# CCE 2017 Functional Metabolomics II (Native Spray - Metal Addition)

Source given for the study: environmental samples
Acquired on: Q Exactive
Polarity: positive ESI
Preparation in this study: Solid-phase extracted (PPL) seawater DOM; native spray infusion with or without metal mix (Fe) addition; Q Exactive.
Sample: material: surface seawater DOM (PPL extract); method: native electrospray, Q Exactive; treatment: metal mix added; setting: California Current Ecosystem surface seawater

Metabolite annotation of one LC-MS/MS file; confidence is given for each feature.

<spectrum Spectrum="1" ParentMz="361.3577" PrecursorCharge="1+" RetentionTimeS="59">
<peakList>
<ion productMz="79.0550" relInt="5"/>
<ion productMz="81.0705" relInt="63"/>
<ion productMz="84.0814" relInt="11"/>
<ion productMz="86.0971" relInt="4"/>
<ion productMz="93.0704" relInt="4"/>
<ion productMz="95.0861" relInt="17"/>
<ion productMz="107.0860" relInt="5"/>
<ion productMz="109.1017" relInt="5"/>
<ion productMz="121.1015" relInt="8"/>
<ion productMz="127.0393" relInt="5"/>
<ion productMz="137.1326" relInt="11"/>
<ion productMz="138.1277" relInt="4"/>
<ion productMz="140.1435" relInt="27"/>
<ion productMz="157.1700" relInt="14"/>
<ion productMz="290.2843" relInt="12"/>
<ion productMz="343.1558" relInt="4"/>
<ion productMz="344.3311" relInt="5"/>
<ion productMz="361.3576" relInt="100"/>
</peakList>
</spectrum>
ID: Likely formula C24H44N2 ([M+H]+, ion C24H45N2+).
Annotated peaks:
- m/z 79.0550 C6H7+
- m/z 81.0705 C6H9+
- m/z 84.0814 C5H10N+
- m/z 86.0971 C5H12N+
- m/z 93.0704 C7H9+
- m/z 95.0861 C7H11+
- m/z 107.0860 C8H11+
- m/z 109.1017 C8H13+
- m/z 137.1326 C10H17+
- m/z 138.1277 C9H16N+
- m/z 140.1435 C9H18N+
- m/z 157.1700 C9H21N2+
- m/z 290.2843 C20H36N+ (loss of C4H9N)
- m/z 344.3311 C24H42N+ (loss of NH3)
- m/z 361.3576 C24H45N2+ precursor
Structure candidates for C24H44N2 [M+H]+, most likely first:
- CC(C)=CCCC(C)=CCCC(C)=CCN(CC=C(C)C)CCCCN (in silico), p=21%
- something else, p=79%

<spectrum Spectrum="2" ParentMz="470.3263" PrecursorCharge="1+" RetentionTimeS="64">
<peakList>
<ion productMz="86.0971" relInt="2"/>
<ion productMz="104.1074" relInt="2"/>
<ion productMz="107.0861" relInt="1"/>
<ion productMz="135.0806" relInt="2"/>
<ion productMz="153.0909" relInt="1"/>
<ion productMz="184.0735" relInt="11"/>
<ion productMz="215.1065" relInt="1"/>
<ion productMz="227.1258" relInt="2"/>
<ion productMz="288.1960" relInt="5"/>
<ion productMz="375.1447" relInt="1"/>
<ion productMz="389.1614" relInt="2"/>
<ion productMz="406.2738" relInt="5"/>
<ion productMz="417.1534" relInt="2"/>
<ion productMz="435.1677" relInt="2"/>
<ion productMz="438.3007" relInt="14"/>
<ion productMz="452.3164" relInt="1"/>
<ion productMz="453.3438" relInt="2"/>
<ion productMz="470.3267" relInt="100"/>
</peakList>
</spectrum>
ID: Ion C29H44NO4+; neutral C29H43NO4, RDBE 9; structure open.
Annotated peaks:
- m/z 86.0971 C5H12N+
- m/z 104.1074 C5H14NO+
- m/z 107.0861 C8H11+
- m/z 135.0806 C9H11O+
- m/z 153.0909 C9H13O2+
- m/z 184.0735 C9H12O4+•
- m/z 215.1065 C14H15O2+
- m/z 288.1960 C18H26NO2+
- m/z 438.3007 C28H40NO3+ (loss of CH4O)
- m/z 452.3164 C29H42NO3+ (loss of H2O)
- m/z 470.3267 C29H44NO4+ precursor

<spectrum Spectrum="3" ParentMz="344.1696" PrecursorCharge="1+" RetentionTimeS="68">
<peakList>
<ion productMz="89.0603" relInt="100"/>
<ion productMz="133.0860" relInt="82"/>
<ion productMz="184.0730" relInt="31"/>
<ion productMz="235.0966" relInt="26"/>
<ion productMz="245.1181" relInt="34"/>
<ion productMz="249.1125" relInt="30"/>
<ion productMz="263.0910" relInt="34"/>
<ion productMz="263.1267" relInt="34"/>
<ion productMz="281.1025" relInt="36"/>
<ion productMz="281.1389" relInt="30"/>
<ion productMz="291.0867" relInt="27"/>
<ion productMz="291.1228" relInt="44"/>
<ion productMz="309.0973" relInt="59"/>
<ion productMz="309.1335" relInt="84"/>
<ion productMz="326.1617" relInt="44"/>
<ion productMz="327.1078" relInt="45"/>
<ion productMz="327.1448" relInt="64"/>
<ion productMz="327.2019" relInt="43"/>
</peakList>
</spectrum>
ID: The ion is best explained as C16H26NO7+.
Annotated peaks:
- m/z 89.0603 C4H9O2+
- m/z 184.0730 C9H12O4+•
- m/z 235.0966 C13H15O4+
- m/z 245.1181 C15H17O3+ (loss of CH9NO4)
- m/z 249.1125 C14H17O4+ (loss of C2H9NO3)
- m/z 281.1025 C14H17O6+ (loss of C2H9NO)
- m/z 281.1389 C15H21O5+ (loss of CH5NO2)
- m/z 291.1228 C16H19O5+ (loss of 2 H2O + NH3)
- m/z 309.1335 C16H21O6+ (loss of H2O + NH3)
- m/z 326.1617 C16H24NO6+ (loss of H2O)
- m/z 327.1448 C16H23O7+ (loss of NH3)
